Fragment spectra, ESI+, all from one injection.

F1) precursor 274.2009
BIG PEAKS, >40%: [225.1483 [C13H21O3+ (CH7NO lost)]]
MID-SIZE PEAKS, 10-40%: [197.1535 [C12H21O2+ (C2H7NO2 lost)] / 207.1379 [C13H19O2+ (CH9NO2 lost)]]
SMALL PEAKS, <10%: [57.0343 [C3H5O+] / 93.0703 / 95.0496 [C6H7O+ (C8H21NO3 lost)] / 107.0858 / 111.0444 / 119.0858 / 125.0962 / 133.1011 / 151.1116 / 161.1324 [C12H17+ (C2H11NO4 lost)] / 164.1150 / 179.1429 [C12H19O+ (C2H9NO3 lost)] / 189.1274 / 239.1641 [C14H23O3+ (H2O + NH3 lost)] / 257.1747]
Call: Composition C14H28NO4+; not identified further. Confidence 1.00. RT 7.6 min.

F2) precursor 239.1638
BIG PEAKS, >40%: [95.0496 [C6H7O+ (C8H16O2 lost)] / 95.0859 [C7H11+ (C7H12O3 lost)] / 109.1015 [C8H13+ (C6H10O3 lost)] / 119.0857 [C9H11+ (C5H12O3 lost)] / 175.1480 [C13H19+ (CH2O2 + H2O lost)] / 207.1014 / 207.1378 [C13H19O2+ (CH4O lost)] / 239.1641 [precursor]]
MID-SIZE PEAKS, 10-40%: [81.0704 [C6H9+ (C8H14O3 lost)] / 93.0703 [C7H9+ (C7H14O3 lost)] / 123.0805 [C8H11O+ (C6H12O2 lost)] / 133.1012 [C10H13+ (C4H10O3 lost)] / 135.1168 [C10H15+ (C4H8O3 lost)] / 137.0960 [C9H13O+ (C5H10O2 lost)] / 147.1167 [C11H15+ (C3H8O3 lost)] / 161.1324 [C12H17+ (C2H6O3 lost)] / 179.1065 [C11H15O2+ (C3H8O lost)] / 221.1534 [C14H21O2+ (H2O lost)]]
Call: Ion C14H23O3+, likely [M+H]+ of C14H22O3; structure open. Confidence 0.86. RT 7.6 min.

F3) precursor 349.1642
BIG PEAKS, >40%: [113.0600 [C6H9O2+] / 114.0633]
MID-SIZE PEAKS, 10-40%: [349.1630 [precursor]]
SMALL PEAKS, <10%: [69.0341 [C4H5O+] / 187.1115 [C13H15O+ (C6H10O5 lost)] / 211.1115 [C15H15O+ (C4H10O5 lost)] / 215.1065 [C14H15O2+ (C5H10O4 lost)] / 225.1272 [C16H17O+ (C3H8O5 lost)] / 229.1223 [C15H17O2+ (C4H8O4 lost)] / 243.1380 [C16H19O2+ (C3H6O4 lost)] / 257.1169 [C16H17O3+ (C3H8O3 lost)] / 271.1327 [C17H19O3+ (C2H6O3 lost)] / 271.1695 [C18H23O2+ (CH2O4 lost)] / 289.1432 [C17H21O4+ (C2H4O2 lost)] / 303.1587 [C18H23O4+ (CH2O2 lost)] / 317.1376 / 331.1535 / 331.1900]
Call: Composition C19H25O6+; not identified further. Confidence 1.00. RT 7.6 min.

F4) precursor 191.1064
BIG PEAKS, >40%: [131.0855 [C10H11+ (C2H4O2 lost)] / 145.1011 [C11H13+ (CH2O2 lost)] / 173.0960 [C12H13O+ (H2O lost)] / 191.1064 [precursor]]
MID-SIZE PEAKS, 10-40%: [117.0701 [C9H9+ (C3H6O2 lost)] / 149.0960 [C10H13O+ (C2H2O lost)] / 163.1116 [C11H15O+ (CO lost)]]
SMALL PEAKS, <10%: [93.0703 [C7H9+ (C5H6O2 lost)] / 99.0444 [C5H7O2+ (C7H8 lost)] / 105.0702 [C8H9+ (C4H6O2 lost)] / 107.0858 [C8H11+ (C4H4O2 lost)] / 119.0857 [C9H11+ (C3H4O2 lost)] / 121.0649 [C8H9O+ (C4H6O lost)] / 121.1013 [C9H13+ (C3H2O2 lost)] / 135.0804 [C9H11O+ (C3H4O lost)] / 135.1168 [C10H15+ (C2O2 lost)] / 163.0752 [C10H11O2+ (C2H4 lost)] / 173.1323]
Call: Composition C12H15O2+; not identified further. Confidence 1.00. RT 7.6 min.

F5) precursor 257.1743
BIG PEAKS, >40%: [207.1379 [C13H19O2+ (CH6O2 lost)] / 225.1483 [C13H21O3+ (CH4O lost)]]
MID-SIZE PEAKS, 10-40%: [57.0343 [C3H5O+] / 95.0496 [C6H7O+ (C8H18O3 lost)] / 107.0858 [C8H11+ (C6H14O4 lost)] / 109.0651 [C7H9O+ (C7H16O3 lost)] / 113.0600 [C6H9O2+ (C8H16O2 lost)] / 119.0857 [C9H11+ (C5H14O4 lost)] / 133.1012 [C10H13+ (C4H12O4 lost)] / 161.1324 [C12H17+ (C2H8O4 lost)] / 179.1429 [C12H19O+ (C2H6O3 lost)] / 197.1534 [C12H21O2+ (C2H4O2 lost)] / 239.1639 [C14H23O3+ (H2O lost)] / 257.1745 [precursor]]
SMALL PEAKS, <10%: [95.0859 [C7H11+ (C7H14O4 lost)] / 105.0702 [C8H9+ (C6H16O4 lost)] / 175.1481 [C13H19+ (CH6O4 lost)] / 189.1271 [C13H17O+ (CH8O3 lost)]]
Call: Ion C14H25O4+, likely [M+H]+ of C14H24O4; structure open. Confidence 0.97. RT 7.7 min.

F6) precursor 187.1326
BIG PEAKS, >40%: [81.0704 [C6H9+ (C4H10O3 lost)] / 123.1169 [C9H15+ (CH2O2 + H2O lost)]]
MID-SIZE PEAKS, 10-40%: [55.9352 / 57.0343 [C3H5O+ (C7H14O2 lost)] / 67.0549 [C5H7+ (C5H12O3 lost)] / 105.9351 / 109.1015 [C8H13+ (C2H6O3 lost)] / 123.9454 / 128.9508 / 146.9612 / 159.1167 / 163.9401 / 181.9506]
SMALL PEAKS, <10%: [90.9482 / 119.9753 / 135.9453 / 136.9531 / 153.9557]
Call: Ion C10H19O3+, likely [M+H]+ of C10H18O3; structure open. Confidence 0.98. RT 7.7 min.
Ranked candidates for C10H18O3 [M+H]+: Cyclobutyrol, CCC(C(=O)O)C1(O)CCCCC1, p=0.06; 6-Hydroxy-3-isopropenyl-heptanoate, C=C(C)C(CCC(C)O)CC(=O)O, p=0.03; something else, p=0.91

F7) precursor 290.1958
BIG PEAKS, >40%: [209.1169 [C12H17O3+ (C2H11NO2 lost)] / 227.1274 [C12H19O4+ (C2H9NO lost)] / 241.1430 [C13H21O4+ (CH7NO lost)]]
MID-SIZE PEAKS, 10-40%: [139.1116 [C9H15O+ (C5H13NO4 lost)] / 163.1115 [C11H15O+ (C3H13NO4 lost)] / 167.1064 / 191.1064 [C12H15O2+ (C2H13NO3 lost)] / 195.1378 [C12H19O2+ (C2H9NO3 lost)]]
SMALL PEAKS, <10%: [95.0859 [C7H11+ (C7H17NO5 lost)] / 113.0599 / 121.1013 [C9H13+ (C5H15NO5 lost)] / 125.0598 / 131.0856 / 135.1168 [C10H15+ (C4H13NO5 lost)] / 145.1011 [C11H13+ (C3H15NO5 lost)] / 181.1221 [C11H17O2+ (C3H11NO3 lost)] / 223.1326 [C13H19O3+ (CH9NO2 lost)] / 273.1692]
Call: Ion C14H28NO5+, likely [M+NH4]+ of C14H24O5; structure open. Confidence 0.99. RT 7.7 min.

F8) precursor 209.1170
BIG PEAKS, >40%: [139.1116 [C9H15O+ (C3H2O2 lost)] / 163.1116 [C11H15O+ (CH2O2 lost)] / 167.1065 [C10H15O2+ (C2H2O lost)] / 209.1171 [precursor]]
MID-SIZE PEAKS, 10-40%: [79.0548 [C6H7+ (C6H10O3 lost)] / 83.0496 [C5H7O+ (C7H10O2 lost)] / 93.0703 [C7H9+ (C5H8O3 lost)] / 95.0859 [C7H11+ (C5H6O3 lost)] / 97.0652 [C6H9O+ (C6H8O2 lost)] / 107.0858 [C8H11+ (C4H6O3 lost)] / 113.0599 [C6H9O2+ (C6H8O lost)] / 121.1013 [C9H13+ (C3H4O3 lost)] / 125.0598 [C7H9O2+ (C5H8O lost)] / 135.1168 [C10H15+ (C2H2O3 lost)] / 145.1010 [C11H13+ (CH2O2 + H2O lost)] / 149.0960 [C10H13O+ (C2H4O2 lost)] / 181.1221 [C11H17O2+ (CO lost)] / 191.1064 [C12H15O2+ (H2O lost)]]
Call: Composition C12H17O3+; not identified further. Confidence 1.00. Co-elutes with F7, which gives this ion as a fragment: possibly formed in the source. RT 7.7 min.

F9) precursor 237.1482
BIG PEAKS, >40%: [83.0497 [C5H7O+ (C9H14O2 lost)] / 95.0859 [C7H11+ (C7H10O3 lost)] / 111.0443 [C6H7O2+ (C8H14O lost)] / 121.1013 [C9H13+ (C5H8O3 lost)] / 159.1167 [C12H15+ (C2H6O3 lost)] / 167.1429 [C11H19O+ (C3H2O2 lost)] / 177.1272 [C12H17O+ (C2H4O2 lost)] / 181.1585 [C12H21O+ (C2O2 lost)] / 205.1222 [C13H17O2+ (CH4O lost)] / 213.9224 / 237.1483 [precursor]]
MID-SIZE PEAKS, 10-40%: [81.0704 [C6H9+ (C8H12O3 lost)] / 93.0703 [C7H9+ (C7H12O3 lost)] / 97.0652 [C6H9O+ (C8H12O2 lost)] / 107.0858 [C8H11+ (C6H10O3 lost)] / 177.0909 [C11H13O2+ (C3H8O lost)] / 195.1014 [C11H15O3+ (C3H6 lost)] / 219.1378 [C14H19O2+ (H2O lost)]]
Call: Composition C14H21O3+; not identified further. Confidence 0.99. RT 7.8 min.

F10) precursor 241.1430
BIG PEAKS, >40%: [139.1116 [C9H15O+ (C4H6O3 lost)] / 163.1116 [C11H15O+ (C2H6O3 lost)] / 167.1065 [C10H15O2+ (C3H6O2 lost)] / 191.1064 [C12H15O2+ (CH6O2 lost)] / 209.1170 [C12H17O3+ (CH4O lost)] / 227.1275 [C12H19O4+ (CH2 lost)]]
MID-SIZE PEAKS, 10-40%: [81.0704 [C6H9+ (C7H12O4 lost)] / 95.0860 [C7H11+ (C6H10O4 lost)] / 97.0652 [C6H9O+ (C7H12O3 lost)] / 107.0858 [C8H11+ (C5H10O4 lost)] / 121.1013 [C9H13+ (C4H8O4 lost)] / 125.0598 [C7H9O2+ (C6H12O2 lost)] / 135.1168 [C10H15+ (C3H6O4 lost)] / 145.1011 [C11H13+ (C2H8O4 lost)] / 149.0960 [C10H13O+ (C3H8O3 lost)] / 181.1222 [C11H17O2+ (C2H4O2 lost)] / 223.1690 / 241.1433 [precursor]]
Call: Composition C13H21O4+; not identified further. Confidence 1.00. RT 7.8 min.

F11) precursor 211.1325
BIG PEAKS, >40%: [147.1167 [C11H15+ (CH2O2 + H2O lost)] / 151.1116 [C10H15O+ (C2H4O2 lost)] / 165.1273 [C11H17O+ (CH2O2 lost)] / 179.1065 [C11H15O2+ (CH4O lost)] / 193.1221 [C12H17O2+ (H2O lost)] / 211.1326 [precursor]]
MID-SIZE PEAKS, 10-40%: [81.0704 [C6H9+ (C6H10O3 lost)] / 95.0859 [C7H11+ (C5H8O3 lost)] / 105.0702 [C8H9+ (C4H10O3 lost)] / 109.0650 [C7H9O+ (C5H10O2 lost)] / 109.1015 [C8H13+ (C4H6O3 lost)] / 119.0857 [C9H11+ (C3H8O3 lost)] / 123.0805 [C8H11O+ (C4H8O2 lost)] / 133.1012 [C10H13+ (C2H6O3 lost)] / 137.0960 [C9H13O+ (C3H6O2 lost)] / 161.0959 [C11H13O+ (CH6O2 lost)] / 175.1115 [C12H15O+ (2 H2O lost)] / 183.1378 [C11H19O2+ (CO lost)]]
Call: Composition C12H19O3+; not identified further. Confidence 1.00. RT 7.8 min.

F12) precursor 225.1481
BIG PEAKS, >40%: [151.1116 [C10H15O+ (C3H6O2 lost)] / 165.1273 [C11H17O+ (C2H4O2 lost)] / 193.1222 [C12H17O2+ (CH4O lost)] / 225.1482 [precursor]]
MID-SIZE PEAKS, 10-40%: [133.1011 [C10H13+ (C3H8O3 lost)] / 147.1167 [C11H15+ (C2H6O3 lost)] / 175.1116 [C12H15O+ (CH6O2 lost)] / 207.1377 [C13H19O2+ (H2O lost)]]
SMALL PEAKS, <10%: [81.0704 [C6H9+ (C7H12O3 lost)] / 93.0703 [C7H9+ (C6H12O3 lost)] / 95.0859 [C7H11+ (C6H10O3 lost)] / 105.0702 [C8H9+ (C5H12O3 lost)] / 107.0858 [C8H11+ (C5H10O3 lost)] / 109.0650 [C7H9O+ (C6H12O2 lost)] / 119.0857 [C9H11+ (C4H10O3 lost)] / 123.0806 [C8H11O+ (C5H10O2 lost)] / 165.0910 [C10H13O2+ (C3H8O lost)] / 179.1429 [C12H19O+ (CH2O2 lost)]]
Call: Composition C13H21O3+; not identified further. Confidence 1.00. RT 7.8 min.

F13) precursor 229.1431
BIG PEAKS, >40%: [147.1167 [C11H15+ (CH6O4 lost)] / 229.1432 [precursor]]
MID-SIZE PEAKS, 10-40%: [81.0704 [C6H9+ (C6H12O4 lost)] / 105.0702 [C8H9+ (C4H12O4 lost)] / 119.0857 [C9H11+ (C3H10O4 lost)] / 123.1170 [C9H15+ (C3H6O4 lost)] / 157.1011 [C12H13+ (H8O4 lost)] / 165.1273 [C11H17O+ (CH2O2 + H2O lost)] / 175.1116 [C12H15O+ (3 H2O lost)] / 193.1223 [C12H17O2+ (2 H2O lost)]]
SMALL PEAKS, <10%: [67.0549 [C5H7+ (C7H14O4 lost)] / 91.0547 [C7H7+ (C5H14O4 lost)] / 95.0860 [C7H11+ (C5H10O4 lost)] / 97.0652 [C6H9O+ (C6H12O3 lost)] / 107.0858 [C8H11+ (C4H10O4 lost)] / 121.1013 [C9H13+ (C3H8O4 lost)] / 133.1012 [C10H13+ (C2H8O4 lost)] / 211.1324]
Call: Level 3: C12H20O4 | [M+H]+ | FA 12:2;O2 or isomer. Class: fatty acid. RT 7.9 min.

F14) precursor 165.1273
BIG PEAKS, >40%: [147.1168 [C11H15+ (H2O lost)] / 165.1273 [precursor]]
MID-SIZE PEAKS, 10-40%: [67.0549 [C5H7+ (C6H10O lost)] / 81.0704 [C6H9+ (C5H8O lost)] / 91.0547 [C7H7+ (C4H10O lost)] / 93.0703 [C7H9+ (C4H8O lost)] / 95.0860 [C7H11+ (C4H6O lost)] / 105.0702 [C8H9+ (C3H8O lost)] / 107.0859 [C8H11+ (C3H6O lost)] / 109.0651 [C7H9O+ (C4H8 lost)] / 109.1015 [C8H13+ (C3H4O lost)] / 119.0857 [C9H11+ (C2H6O lost)] / 121.1014 [C9H13+ (C2H4O lost)] / 123.1169 [C9H15+ (C2H2O lost)] / 137.0961 [C9H13O+ (C2H4 lost)]]
SMALL PEAKS, <10%: [79.0548 [C6H7+ (C5H10O lost)] / 97.0652 [C6H9O+ (C5H8 lost)] / 123.0806 [C8H11O+ (C3H6 lost)]]
Call: Composition C11H17O+; not identified further. Class: Organooxygen compounds. Confidence 1.00. Possibly an in-source product of F13. RT 7.9 min.

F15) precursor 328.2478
BIG PEAKS, >40%: [158.1174 [C8H16NO2+ (C10H18O2 lost)] / 176.1280 [C8H18NO3+ (C10H16O lost)] / 328.2478 [precursor]]
MID-SIZE PEAKS, 10-40%: [140.1069 [C8H14NO+ (C10H20O3 lost)] / 310.2374 [C18H32NO3+ (H2O lost)]]
SMALL PEAKS, <10%: [67.0549 / 69.0233 / 69.0705 / 81.0704 / 95.0859 / 98.0604 / 98.0968 / 99.0808 / 123.0806 [C8H11O+] / 135.1169 [C10H15+ (C8H19NO4 lost)] / 141.0909 / 273.0627 / 305.0890]
Call: C18H33NO4, [M+H]+: C1CCCCCCC(C)OC(=O)CC(O)C(CC(C)C)NC1=O or an isomer (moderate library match). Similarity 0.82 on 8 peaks. RT 8.0 min.

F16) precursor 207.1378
BIG PEAKS, >40%: [147.1167 [C11H15+ (C2H4O2 lost)] / 161.1323 [C12H17+ (CH2O2 lost)] / 189.1272 [C13H17O+ (H2O lost)] / 207.1377 [precursor]]
MID-SIZE PEAKS, 10-40%: [81.0704 [C6H9+ (C7H10O2 lost)] / 105.0702 [C8H9+ (C5H10O2 lost)] / 107.0858 [C8H11+ (C5H8O2 lost)] / 111.0443 [C6H7O2+ (C7H12 lost)] / 119.0857 [C9H11+ (C4H8O2 lost)] / 123.0806 [C8H11O+ (C5H8O lost)] / 133.1012 [C10H13+ (C3H6O2 lost)] / 147.0803 [C10H11O+ (C3H8O lost)] / 151.0752 [C9H11O2+ (C4H8 lost)] / 161.0960 [C11H13O+ (C2H6O lost)] / 171.1166 [C13H15+ (2 H2O lost)] / 175.0752 / 179.1428 [C12H19O+ (CO lost)] / 189.0909]
Call: Composition C13H19O2+; not identified further. Confidence 1.00. RT 8.0 min.

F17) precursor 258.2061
BIG PEAKS, >40%: [226.1799 [C13H24NO2+ (CH4O lost)]]
MID-SIZE PEAKS, 10-40%: [163.1480 [C12H19+ (C2H9NO3 lost)] / 180.1745 [C12H22N+ (C2H6O3 lost)]]
SMALL PEAKS, <10%: [67.0549 / 69.0705 / 81.0704 [C6H9+ (C8H19NO3 lost)] / 83.0860 [C6H11+ (C8H17NO3 lost)] / 93.0703 / 95.0860 [C7H11+ (C7H17NO3 lost)] / 97.1016 [C7H13+ (C7H15NO3 lost)] / 107.0858 [C8H11+ (C6H17NO3 lost)] / 111.0807 / 121.1013 [C9H13+ (C5H15NO3 lost)] / 173.1324 [C13H17+ (CH11NO3 lost)] / 181.1585 [C12H21O+ (C2H7NO2 lost)] / 198.1851 [C12H24NO+ (C2H4O2 lost)] / 208.1693 / 258.2059 [precursor]]
Call: Ion C14H28NO3+, likely [M+H]+ of C14H27NO3; structure open. Class: Fatty Acyls. Confidence 0.99. RT 8.1 min.
Ranked candidates for C14H27NO3 [M+H]+: COC(=O)CCCCCCCCCCCC(N)=O (in silico), p=0.09; 14-amino-14-oxotetradecanoic acid, NC(=O)CCCCCCCCCCCCC(=O)O (in silico), p=0.03; something else, p=0.88

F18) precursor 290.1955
BIG PEAKS, >40%: [191.1063 [C12H15O2+ (C2H13NO3 lost)] / 227.1273 [C12H19O4+ (C2H9NO lost)] / 241.1429 [C13H21O4+ (CH7NO lost)]]
MID-SIZE PEAKS, 10-40%: [111.0442 [C6H7O2+ (C8H21NO3 lost)] / 153.1272 [C10H17O+ (C4H11NO4 lost)] / 163.1115 [C11H15O+ (C3H13NO4 lost)] / 181.1220 [C11H17O2+ (C3H11NO3 lost)] / 209.1169 [C12H17O3+ (C2H11NO2 lost)]]
SMALL PEAKS, <10%: [67.0548 / 109.1013 [C8H13+ (C6H15NO5 lost)] / 111.0806 / 115.0391 / 121.1012 / 135.1167 [C10H15+ (C4H13NO5 lost)] / 145.1010 / 147.1166 / 149.0959 / 173.0959 [C12H13O+ (C2H15NO4 lost)]]
Call: Ion C14H28NO5+, likely [M+NH4]+ of C14H24O5; structure open. Confidence 1.00. RT 8.1 min.

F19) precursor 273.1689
BIG PEAKS, >40%: [111.0442 [C6H7O2+ (C8H18O3 lost)] / 163.1115 [C11H15O+ (C3H10O4 lost)] / 181.1220 [C11H17O2+ (C3H8O3 lost)] / 191.1063 [C12H15O2+ (C2H10O3 lost)] / 227.1273 [C12H19O4+ (C2H6O lost)]]
MID-SIZE PEAKS, 10-40%: [109.1014 [C8H13+ (C6H12O5 lost)] / 135.1167 [C10H15+ (C4H10O5 lost)] / 153.1272 [C10H17O+ (C4H8O4 lost)] / 209.1169 [C12H17O3+ (C2H8O2 lost)] / 241.1429 [C13H21O4+ (CH4O lost)]]
SMALL PEAKS, <10%: [67.0548 [C5H7+] / 104.0709 / 111.0806 [C7H11O+ (C7H14O4 lost)] / 115.0391 [C5H7O3+ (C9H18O2 lost)] / 121.1012 [C9H13+ (C5H12O5 lost)] / 145.1010 [C11H13+ (C3H12O5 lost)] / 147.1166 [C11H15+ (C3H10O5 lost)] / 173.0959 [C12H13O+ (C2H12O4 lost)]]
Call: Ion C14H25O5+, likely [M+H]+ of C14H24O5; structure open. Confidence 1.00. RT 8.1 min.

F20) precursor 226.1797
BIG PEAKS, >40%: [180.1744 [C12H22N+ (CH2O2 lost)] / 226.1798 [precursor]]
MID-SIZE PEAKS, 10-40%: [81.0704 [C6H9+ (C7H15NO2 lost)] / 83.0860 [C6H11+ (C7H13NO2 lost)] / 95.0859 [C7H11+ (C6H13NO2 lost)] / 97.1015 [C7H13+ (C6H11NO2 lost)] / 107.0858 [C8H11+ (C5H13NO2 lost)] / 121.1013 [C9H13+ (C4H11NO2 lost)] / 163.1479 [C12H19+ (CH5NO2 lost)] / 181.1584 [C12H21O+ (CH3NO lost)] / 198.1851 [C12H24NO+ (CO lost)]]
SMALL PEAKS, <10%: [55.0550 [C4H7+ (C9H17NO2 lost)] / 67.0549 [C5H7+ (C8H17NO2 lost)] / 69.0705 [C5H9+ (C8H15NO2 lost)] / 91.0546 [C7H7+ (C6H17NO2 lost)] / 93.0702 [C7H9+ (C6H15NO2 lost)] / 124.1121 [C8H14N+ (C5H10O2 lost)] / 173.1323 [C13H17+ (2 H2O + NH3 lost)]]
Call: Composition C13H24NO2+; not identified further. Confidence 1.00. Co-elutes with F17, which gives this ion as a fragment: possibly formed in the source. RT 8.1 min.

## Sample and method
Source given for the study: environmental samples
Preparation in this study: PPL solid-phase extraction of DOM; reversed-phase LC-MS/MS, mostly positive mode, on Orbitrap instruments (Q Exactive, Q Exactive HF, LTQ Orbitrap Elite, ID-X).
Run details: material: marine dissolved organic matter, PPL extract; method: laboratory 9; extract: PPL solid-phase extraction
Title: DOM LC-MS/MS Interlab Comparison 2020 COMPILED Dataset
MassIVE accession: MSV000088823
